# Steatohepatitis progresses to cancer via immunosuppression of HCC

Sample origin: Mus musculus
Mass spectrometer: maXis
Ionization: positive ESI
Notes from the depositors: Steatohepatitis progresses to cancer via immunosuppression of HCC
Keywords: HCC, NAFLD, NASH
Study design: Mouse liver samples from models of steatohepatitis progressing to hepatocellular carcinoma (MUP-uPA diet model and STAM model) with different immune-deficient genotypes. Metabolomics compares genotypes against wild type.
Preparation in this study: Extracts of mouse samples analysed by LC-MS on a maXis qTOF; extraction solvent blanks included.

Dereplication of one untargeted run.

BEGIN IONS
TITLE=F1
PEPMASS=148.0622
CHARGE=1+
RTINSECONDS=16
84.044 22 C4H6NO+
84.079 6
85.040 1
85.063 1
86.060 2 C4H8NO+
88.043 1
88.076 1
100.870 1
101.008 1
101.072 1
102.055 19 C4H8NO2+
103.041 1
103.057 1
103.091 1
104.070 1
111.029 1
112.074 1
115.040 1
118.040 1
119.017 1
120.004 1
123.057 1
124.025 1
127.042 2
129.106 2
130.050 41 C5H8NO3+
130.087 8
132.069 6
139.056 1
146.118 1
148.062 100 C5H10NO4+ (precursor)
END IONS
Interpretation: [M+H]+ of C5H9NO4: glutamic acid, NC(CCC(=O)O)C(=O)O. Likely class: Carboxylic acids and derivatives. Estimated probability 0.90.
Candidates for C5H9NO4 [M+H]+, with the chance of each: glutamic acid, NC(CCC(=O)O)C(=O)O, p=90% | other, p=10%

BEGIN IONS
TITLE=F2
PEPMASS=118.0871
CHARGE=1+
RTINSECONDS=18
83.052 1
87.042 1
92.028 1
100.075 15 C5H10NO+
101.038 1
101.059 21 C5H9O2+
102.061 3
118.087 100 C5H12NO2+ (precursor)
END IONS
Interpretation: Ion formula C5H12NO2+; adduct and structure open. Estimated probability 1.00.

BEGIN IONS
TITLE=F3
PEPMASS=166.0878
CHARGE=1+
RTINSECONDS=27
79.053 5 C6H7+ (*c1ccccc1)
84.960 27
88.111 5
99.090 4
102.971 7
103.055 6 C8H7+
107.051 6
113.060 5 C6H9O2+
118.932 5
120.056 3
120.082 100 C8H10N+ phenylalanine immonium
120.988 3
121.068 4
121.085 8
124.054 7
125.986 21
130.974 6
133.025 6
143.158 4
143.997 18
144.027 6
149.047 9
149.978 3
151.080 5
160.048 4
161.016 5
162.009 4
END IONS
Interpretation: [M+H]+ of C9H11NO2: Phenylalanine, NC(Cc1ccccc1)C(=O)O. Estimated probability 0.94.
Candidates for C9H11NO2 [M+H]+, with the chance of each: Phenylalanine, NC(Cc1ccccc1)C(=O)O, p=94% | other, p=6%

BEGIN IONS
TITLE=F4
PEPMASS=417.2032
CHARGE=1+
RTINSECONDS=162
123.045 13 C7H7O2+
124.049 1
137.061 1
165.055 5 C9H9O3+
166.057 1
235.143 1
236.131 30
237.133 5
253.157 31
254.159 4
399.189 1
415.277 1
417.203 100 C22H29N2O6+ (precursor)
END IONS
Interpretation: Ion C22H29N2O6+, likely [M+H]+ of C22H28N2O6; structure open. Estimated probability 0.97.
Candidates for C22H28N2O6 [M+H]+, with the chance of each: O=C(CCc1ccc(O)c(O)c1)NCCCCNC(=O)CCc1ccc(O)c(O)c1 (in silico), p=21% | O=C(CCc1ccc(O)cc1O)NCCCCNC(=O)CCc1ccc(O)cc1O, p=4% | other, p=75%

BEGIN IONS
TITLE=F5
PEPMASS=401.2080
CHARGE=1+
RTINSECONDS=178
90.056 1 C3H8NO2+
107.051 1
123.046 11
123.119 1
130.066 1 C9H8N+
132.093 1
137.060 2 C8H9O2+
147.093 1 C9H11N2+
149.060 1 C9H9O2+
157.065 1 C11H9O+
157.092 1
165.055 4 C9H9O3+
187.044 1
202.116 1
220.136 17
221.136 4
235.152 2 C11H23O5+
236.130 18
237.133 1
237.164 20 C18H21+
238.174 1
244.104 1
253.158 16 C18H21O+
254.156 2 C17H20NO+
332.148 1 C18H22NO5+
340.240 1
351.210 1
353.162 1
355.100 1
363.813 1
366.693 1
382.210 1
383.000 1
399.124 1
399.194 2
401.208 100 C22H29N2O5+ (precursor)
END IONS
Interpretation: Ion C22H29N2O5+, likely [M+H]+ of C22H28N2O5; structure open. Estimated probability 0.96.
Candidates for C22H28N2O5 [M+H]+, with the chance of each: O=C(CCc1ccc(O)cc1)NCCCCNC(=O)CCc1ccc(O)c(O)c1 (in silico), p=22% | other, p=78%

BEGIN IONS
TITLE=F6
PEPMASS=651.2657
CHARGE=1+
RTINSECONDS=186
140.071 32
141.073 14
147.117 13
148.080 51
193.069 11
261.131 12
266.088 9
273.125 17
285.126 10
287.146 43
288.132 11
295.105 9
300.135 10
303.136 47
313.113 12
314.128 10
320.168 11
322.090 13
347.160 13
388.181 10
406.181 22
430.171 9
448.187 22
449.197 25
589.197 9
589.267 100
590.272 49
591.263 10
607.275 13 C30H38F3N4O6+
615.234 32
632.746 12
633.259 37 C31H36F3N4O7+
634.255 11
647.676 10
649.248 10
649.296 12
END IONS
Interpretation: Best formula C31H37F3N4O8 as [M+H]+; not identified further.

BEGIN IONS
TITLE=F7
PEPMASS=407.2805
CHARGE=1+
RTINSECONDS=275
109.101 6 C8H13+
119.082 9
159.118 7 C12H15+
173.135 5
175.147 6 C13H19+
185.136 7
187.152 6
199.149 6 C15H19+
211.147 5 C16H19+
213.165 13 C16H21+
227.143 11
231.174 7 C16H23O+
243.143 5
245.161 5
249.165 6
250.178 5
257.156 6
259.170 9 C17H23O2+
307.235 6
309.222 5 C22H29O+
325.254 26 C23H33O+
335.233 7 C24H31O+
339.224 6
343.265 14 C23H35O2+
353.250 37 C24H33O2+
354.255 10
355.255 5
369.248 8
371.260 100 C24H35O3+
372.264 10
387.252 12
389.270 96 C24H37O4+
390.275 24
405.187 5
405.261 11
407.280 39 C24H39O5+ (precursor)
END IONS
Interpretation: Ion formula C24H39O5+; adduct and structure open. Estimated probability 1.00.

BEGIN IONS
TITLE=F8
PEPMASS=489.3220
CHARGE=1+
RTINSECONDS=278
119.085 9 C9H11+
131.085 15 C10H11+
133.102 10 C10H13+
145.103 10
159.119 15
161.097 11 C11H13O+
161.133 24 C12H17+
162.136 7
171.118 9 C13H15+
173.137 17
185.134 8 C14H17+
187.152 8
189.165 9 C14H21+
197.136 7
205.124 8
221.157 7
223.138 17
229.162 14
353.250 28 C24H33O2+
354.255 9
371.260 100 C24H35O3+
372.265 20
389.275 13
407.299 27
417.283 7 C29H37O2+
425.307 25 C28H41O3+
435.291 29 C29H39O3+
441.290 8
443.317 38 C28H43O4+
453.300 71 C29H41O4+
454.304 12
455.316 8
471.311 39 C29H43O5+
472.315 12
487.337 10
489.322 39 C29H45O6+ (precursor)
END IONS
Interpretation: Ion formula C29H45O6+; adduct and structure open. Estimated probability 0.98.

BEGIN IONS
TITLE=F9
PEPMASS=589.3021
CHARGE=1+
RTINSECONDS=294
122.026 3
227.149 3 C10H19N4O2+
256.115 3 C12H18NO5+
273.133 4
299.139 30 C17H19N2O3+
300.145 5
301.157 5
314.152 3
333.185 8 C23H25O2+
334.186 3
346.196 11 C15H28N3O6+
347.194 7
348.208 19 C22H26N3O+
355.277 5 C23H35N2O+
359.012 3
363.147 3 C20H19N4O3+
373.278 6
374.272 4
392.200 9
393.230 3
405.203 4
406.208 9
411.217 6
422.232 5
448.240 4
464.217 30
465.221 22 C30H29N2O3+
466.234 60
467.235 12
501.279 3 C31H37N2O4+
527.166 3
527.198 5
545.201 5
571.288 3 C33H39N4O5+
587.326 5
589.302 100 C33H41N4O6+ (precursor)
END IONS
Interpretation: Ion C33H41N4O6+, likely [M+H]+ of C33H40N4O6; structure open. Estimated probability 0.92.
Candidates for C33H40N4O6 [M+H]+, with the chance of each: CC=C1C(=CC2=NC(=Cc3[nH]c(CC4NC(=O)C(CC)=C4C)c(C)c3CCC(=O)O)C(CCC(=O)O)=C2C)NC(=O)C1C (in silico), p=12% | other, p=88%

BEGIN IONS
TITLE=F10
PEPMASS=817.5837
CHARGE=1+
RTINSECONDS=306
147.119 1
159.119 5
160.121 1
161.135 3
173.135 2
181.125 1
185.136 1
193.127 1
195.137 2
199.150 3
207.141 1
213.166 2
215.181 1
227.183 2
241.197 1
255.210 2
273.188 2
313.219 3
314.222 1
319.246 1
337.256 7 C17H37O6+
338.255 2
343.260 1
355.265 75 C24H35O2+
356.269 18
357.272 3
373.276 100 C24H37O3+
374.278 21
375.282 2
391.286 38 C24H39O4+
392.291 9
393.292 2
409.298 8 C24H41O5+
410.298 2
799.562 1
817.583 12 C48H81O10+ (precursor)
END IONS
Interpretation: Ion formula C48H81O10+; adduct and structure open. Likely class: Steroids and steroid derivatives. Estimated probability 1.00.

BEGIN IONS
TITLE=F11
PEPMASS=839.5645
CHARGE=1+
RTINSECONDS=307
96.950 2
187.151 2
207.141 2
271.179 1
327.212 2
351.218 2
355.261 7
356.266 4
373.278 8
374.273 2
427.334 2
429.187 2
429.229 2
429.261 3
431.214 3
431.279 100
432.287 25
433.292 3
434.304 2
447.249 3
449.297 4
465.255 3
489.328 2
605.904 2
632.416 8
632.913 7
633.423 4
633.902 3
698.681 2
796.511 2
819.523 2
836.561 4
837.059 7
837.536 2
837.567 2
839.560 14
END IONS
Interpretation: Ion formula C48H80NaO10+; adduct and structure open. Estimated probability 1.00.

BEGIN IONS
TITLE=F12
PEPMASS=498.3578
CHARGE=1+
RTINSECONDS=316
109.102 5 C8H13+
121.100 10 C9H13+
131.085 5 C10H11+
133.102 10 C10H13+
135.115 7
145.103 8
151.115 5
159.118 23 C12H15+
161.135 13
171.118 7 C13H15+
173.134 6 C13H17+
175.150 9
177.165 8 C13H21+
189.164 6 C14H21+
191.146 8
201.164 6 C15H21+
203.182 9
205.159 33 C14H21O+
215.187 8
219.139 9 C14H19O2+
219.179 10
221.191 18 C15H25O+
233.190 8 C16H25O+
237.149 7 C14H21O3+
249.152 5
345.244 5 C22H33O3+
393.313 5 C28H41O+
403.299 5 C29H39O+
421.312 5 C29H41O2+
439.281 7 C28H39O4+
439.322 44 C29H43O3+
440.327 5
457.335 100 C29H45O4+
458.332 11
459.343 7 C29H47O4+
486.304 5
END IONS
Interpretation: Ion formula C31H48NO4+; adduct and structure open. Another ion of the same compound would help confirm this. Estimated probability 0.95.

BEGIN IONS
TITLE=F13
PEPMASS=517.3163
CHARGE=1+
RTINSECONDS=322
81.070 6 C6H9+
121.103 6 C9H13+
131.089 4
134.105 5
135.118 9 C10H15+
137.093 4
159.120 9
161.095 4 C11H13O+
161.137 12
171.119 5
173.134 13 C13H17+
189.163 5 C14H21+
201.163 4 C15H21+
219.140 9 C14H19O2+
221.154 9 C14H21O2+
231.140 6
233.157 6
235.171 17 C15H23O2+
251.130 4 C14H19O4+
371.225 7 C23H31O4+
389.240 5
407.301 6
437.296 5
453.305 25
455.314 5 C29H43O4+
458.337 4
481.301 11
482.268 4
482.295 6
483.319 5
499.309 100 C30H43O6+
500.309 29
501.308 9
514.303 6
515.285 5
517.313 5 C30H45O7+ (precursor)
END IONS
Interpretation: Ion C30H45O7+, likely [M+H]+ of C30H44O7; structure open. Estimated probability 0.94.

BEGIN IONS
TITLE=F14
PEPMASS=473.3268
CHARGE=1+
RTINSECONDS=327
97.065 8 C6H9O+
105.069 4 C8H9+
119.087 4 C9H11+
121.101 4 C9H13+
133.102 7 C10H13+
135.116 3 C10H15+
145.103 6
149.100 3
155.064 3
157.105 6
159.118 14 C12H15+
161.134 9 C12H17+
173.133 12 C13H17+
175.150 9 C13H19+
176.158 3
177.167 6
187.151 7
189.164 3 C14H21+
191.142 6 C13H19O+
199.152 5
201.160 5
207.137 5 C13H19O2+
213.164 6 C16H21+
219.138 4 C14H19O2+
219.175 4 C15H23O+
263.164 3 C16H23O3+
397.276 19 C26H37O3+
398.281 3
409.309 7 C28H41O2+
437.308 10 C29H41O3+
439.320 5
455.315 44 C29H43O4+
456.317 6
457.329 7
471.312 7
473.328 100 C29H45O5+ (precursor)
END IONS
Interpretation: Ion formula C29H45O5+; adduct and structure open. Estimated probability 1.00.

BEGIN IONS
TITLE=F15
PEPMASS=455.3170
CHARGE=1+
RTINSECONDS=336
95.086 9 C7H11+
119.086 9 C9H11+
131.086 4 C10H11+
133.102 5 C10H13+
135.119 5
145.101 10 C11H13+
157.106 10
159.118 29 C12H15+
161.132 6 C12H17+
163.149 9 C12H19+
173.134 9
175.150 14
185.133 9 C14H17+
187.150 11 C14H19+
189.165 7 C14H21+
193.160 9 C13H21O+
199.152 5
201.165 7 C15H21+
203.147 6
205.161 13 C14H21O+
231.144 4
249.151 6 C15H21O3+
261.152 20
275.166 13 C17H23O3+
289.179 11 C18H25O3+
341.212 6 C22H29O3+
343.229 11 C22H31O3+
391.297 11 C28H39O+
409.311 29 C28H41O2+
410.315 6
419.297 6 C29H39O2+
425.306 24 C28H41O3+
426.314 5
437.307 71 C29H41O3+
438.311 19
455.317 100 C29H43O4+ (precursor)
END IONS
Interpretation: Ion formula C29H43O4+; adduct and structure open. Estimated probability 1.00.

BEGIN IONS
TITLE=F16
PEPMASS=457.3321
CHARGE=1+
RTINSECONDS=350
95.085 13 C7H11+
121.102 18 C9H13+
133.100 15 C10H13+
135.119 16
145.104 9
147.119 19
159.119 12
161.134 25
163.148 30 C12H19+
173.138 11
175.147 19 C13H19+
177.167 17
187.150 17
189.164 52 C14H21+
193.166 12
203.185 17
204.187 14
207.139 11 C13H19O2+
213.169 10
219.176 12 C15H23O+
227.178 13 C17H23+
233.153 16 C15H21O2+
249.149 10 C15H21O3+
263.166 13 C16H23O3+
273.189 12
291.197 24 C18H27O3+
393.312 17 C28H41O+
409.316 17
411.326 12 C28H43O2+
421.313 22 C29H41O2+
427.320 21 C28H43O3+
428.331 15
439.321 100 C29H43O3+
440.329 16
455.316 25
457.333 97 C29H45O4+ (precursor)
END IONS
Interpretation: Ion formula C29H45O4+; adduct and structure open. Estimated probability 0.95.
Candidates for C29H44O4 [M+H]+, with the chance of each: 30-Norhederagenin, C=C1CCC2(C(=O)O)CCC3(C)C(=CCC4C5(C)CCC(O)C(C)(CO)C5CCC43C)C2C1, p=41% | other, p=59%

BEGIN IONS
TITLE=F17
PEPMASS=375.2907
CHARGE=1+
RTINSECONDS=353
109.102 6 C8H13+
135.125 11
136.121 7
147.115 5 C11H15+
149.132 16 C11H17+
151.080 7
159.119 6
161.133 19 C12H17+
163.152 4
177.131 7
178.057 4
179.107 4 C11H15O2+
179.145 4
187.150 4 C14H19+
189.166 4
200.062 4
201.169 6
215.178 6 C16H23+
221.161 5
231.156 4
245.159 6
247.168 5 C16H23O2+
257.232 6
269.192 4
281.228 4 C21H29+
315.251 5
321.257 7 C24H33+
325.195 5
340.270 9
355.275 5
356.264 5
357.205 6
357.279 100 C24H37O2+
358.284 24
359.293 7
373.217 5
END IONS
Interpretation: Ion formula C24H39O3+; adduct and structure open. Estimated probability 0.99.

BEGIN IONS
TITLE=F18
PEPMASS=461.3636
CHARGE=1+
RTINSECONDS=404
112.124 12
119.086 26 C9H11+
121.102 45 C9H13+
133.103 17
156.111 17
161.138 20
163.149 19 C12H19+
173.139 18
175.119 11
189.165 12 C14H21+
193.160 24 C13H21O+
201.180 13
235.061 12
254.212 12
271.208 22 C19H27O+
289.276 13 C17H37O3+
302.158 13
317.247 12 C21H33O2+
329.245 12 C22H33O2+
335.173 13
337.930 13
343.083 13
367.303 35
396.317 12
407.331 22 C29H43O+
412.212 13
413.337 16 C28H45O2+
423.343 12 C26H47O4+
425.341 100 C29H45O2+
426.345 24
427.329 18
441.344 23
443.354 65 C29H47O3+
444.330 32
444.358 29
458.281 12
END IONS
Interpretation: Ion formula C29H49O4+; adduct and structure open. Estimated probability 0.93.
